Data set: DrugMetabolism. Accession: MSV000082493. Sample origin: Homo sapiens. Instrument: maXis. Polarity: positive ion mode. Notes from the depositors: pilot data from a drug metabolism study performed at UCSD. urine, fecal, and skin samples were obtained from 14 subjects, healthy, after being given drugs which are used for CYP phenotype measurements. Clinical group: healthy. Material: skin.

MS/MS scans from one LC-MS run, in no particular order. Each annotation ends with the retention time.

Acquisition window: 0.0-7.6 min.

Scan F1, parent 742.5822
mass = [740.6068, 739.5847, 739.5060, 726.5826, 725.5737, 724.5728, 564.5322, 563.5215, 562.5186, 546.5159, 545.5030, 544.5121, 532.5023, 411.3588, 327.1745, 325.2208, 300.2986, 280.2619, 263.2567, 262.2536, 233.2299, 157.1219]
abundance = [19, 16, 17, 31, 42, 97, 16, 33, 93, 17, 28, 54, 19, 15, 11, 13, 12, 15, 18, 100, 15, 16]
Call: C42H80NO9+; most likely C42H79NO9 as [M+H]+. No structure assigned. Likely class: Sphingolipids. RT 6.5 min.
Fragment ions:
- 724.5728 C42H78NO8+ (H2O lost)
- 564.5322 C36H70NO3+
- 562.5186 C36H68NO3+
- 545.5030 C40H65+
- 544.5121 C36H66NO2+
- 532.5023 C35H66NO2+
- 327.1745 C24H23O+
- 325.2208 C15H33O7+
- 280.2619 C18H34NO+
- 262.2536 C18H32N+
- 157.1219 C9H17O2+

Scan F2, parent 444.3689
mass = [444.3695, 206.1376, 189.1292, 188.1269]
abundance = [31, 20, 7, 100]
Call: C25H50NO5+; most likely C25H49NO5 as [M+H]+. No structure assigned. Likely class: Fatty Acyls. RT 5.5 min.
Possible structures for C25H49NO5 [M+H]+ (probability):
- CCCCCCCCCCCCCCCC(=O)OCCCNC(=O)C(O)C(C)(C)CO (in silico) (0.21)
- CCCCCCCCCCCCCCCC(=O)OCC(C)(C)C(O)C(=O)NCCCO (0.06)
- none of these (0.73)
Fragment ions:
- 444.3695 precursor
- 206.1376 C9H20NO4+
- 188.1269 C9H18NO3+

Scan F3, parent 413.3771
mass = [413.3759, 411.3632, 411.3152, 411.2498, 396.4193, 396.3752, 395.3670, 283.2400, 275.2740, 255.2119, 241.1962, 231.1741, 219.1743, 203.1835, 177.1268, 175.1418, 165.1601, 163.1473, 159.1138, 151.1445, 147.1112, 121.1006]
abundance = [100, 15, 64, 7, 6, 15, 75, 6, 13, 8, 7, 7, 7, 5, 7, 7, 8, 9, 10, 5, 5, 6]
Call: The ion is C29H49O+. Likely class: Steroids and steroid derivatives. RT 5.7 min.
Possible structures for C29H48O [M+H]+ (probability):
- 24-Methylenelophenol, C=C(CCC(C)C1CCC2C3=CCC4C(C)C(O)CCC4(C)C3CCC21C)C(C)C (0.25)
- 4alpha-Methylfecosterol, C=C(CCC(C)C1CCC2C3=C(CCC21C)C1(C)CCC(O)C(C)C1CC3)C(C)C (0.09)
- C=C(C)C(CC)CCC(C)C1CCC2C3=CCC4CCCC(O)C4(C)C3CCC21C (0.05)
- C=C(C)C(=C)CCC(C)C1CCC2C3CCC4C(C)C(O)CCC4(C)C3CCC12C (0.03)
- none of these (0.58)
Fragment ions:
- 413.3759 precursor
- 395.3670 C29H47+ (H2O lost)
- 283.2400 C21H31+
- 275.2740 C20H35+
- 255.2119 C19H27+
- 241.1962 C18H25+
- 231.1741 C16H23O+
- 219.1743 C15H23O+
- 177.1268 C12H17O+
- 163.1473 C12H19+
- 121.1006 C9H13+

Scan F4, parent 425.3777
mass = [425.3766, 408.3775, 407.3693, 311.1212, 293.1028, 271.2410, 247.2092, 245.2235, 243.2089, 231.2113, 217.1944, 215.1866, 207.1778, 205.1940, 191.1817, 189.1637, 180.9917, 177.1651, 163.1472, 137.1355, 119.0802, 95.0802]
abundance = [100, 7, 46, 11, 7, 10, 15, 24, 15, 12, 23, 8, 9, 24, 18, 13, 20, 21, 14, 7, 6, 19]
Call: The ion is C30H49O+. Likely class: Prenol lipids. RT 6.5 min.
Possible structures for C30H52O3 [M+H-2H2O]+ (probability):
- Protopanaxadiol, CC(C)=CCCC(C)(O)C1CCC2(C)C1C(O)CC1C3(C)CCC(O)C(C)(C)C3CCC12C (0.30)
- none of these (0.70)
Fragment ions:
- 425.3766 precursor
- 407.3693 C30H47+ (H2O lost)
- 271.2410 C20H31+
- 245.2235 C18H29+
- 243.2089 C18H27+
- 231.2113 C17H27+
- 217.1944 C16H25+
- 205.1940 C15H25+
- 189.1637 C14H21+
- 163.1472 C12H19+

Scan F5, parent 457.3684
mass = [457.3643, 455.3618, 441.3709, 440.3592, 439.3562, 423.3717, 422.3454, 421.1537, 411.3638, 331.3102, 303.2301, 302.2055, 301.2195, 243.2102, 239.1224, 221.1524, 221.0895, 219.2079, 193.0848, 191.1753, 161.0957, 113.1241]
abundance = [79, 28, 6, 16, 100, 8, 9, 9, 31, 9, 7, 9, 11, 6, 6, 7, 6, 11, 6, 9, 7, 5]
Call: The ion is C30H49O3+. RT 5.8 min.
Fragment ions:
- 439.3562 C30H47O2+ (H2O lost)
- 411.3638 C29H47O+ (CH2O2 lost)
- 303.2301 C20H31O2+
- 243.2102 C18H27+
- 221.1524 C14H21O2+
- 219.2079 C16H27+
- 193.0848 C11H13O3+
- 161.0957 C11H13O+

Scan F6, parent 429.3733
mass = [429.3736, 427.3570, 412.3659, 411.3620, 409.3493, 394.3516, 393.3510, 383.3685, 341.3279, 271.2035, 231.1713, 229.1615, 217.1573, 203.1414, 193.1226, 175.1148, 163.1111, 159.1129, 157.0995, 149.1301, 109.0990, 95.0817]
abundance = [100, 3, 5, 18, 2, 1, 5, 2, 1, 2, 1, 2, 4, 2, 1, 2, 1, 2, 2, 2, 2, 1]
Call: The ion is C29H49O2+. RT 6.1 min.
Fragment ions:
- 429.3736 precursor
- 411.3620 C29H47O+ (H2O lost)
- 393.3510 C29H45+ (2 H2O lost)
- 383.3685 C28H47+ (CH2O2 lost)
- 271.2035 C19H27O+
- 231.1713 C16H23O+
- 217.1573 C15H21O+
- 203.1414 C14H19O+
- 193.1226 C12H17O2+
- 163.1111 C11H15O+
- 157.0995 C12H13+
- 149.1301 C11H17+
- 109.0990 C8H13+
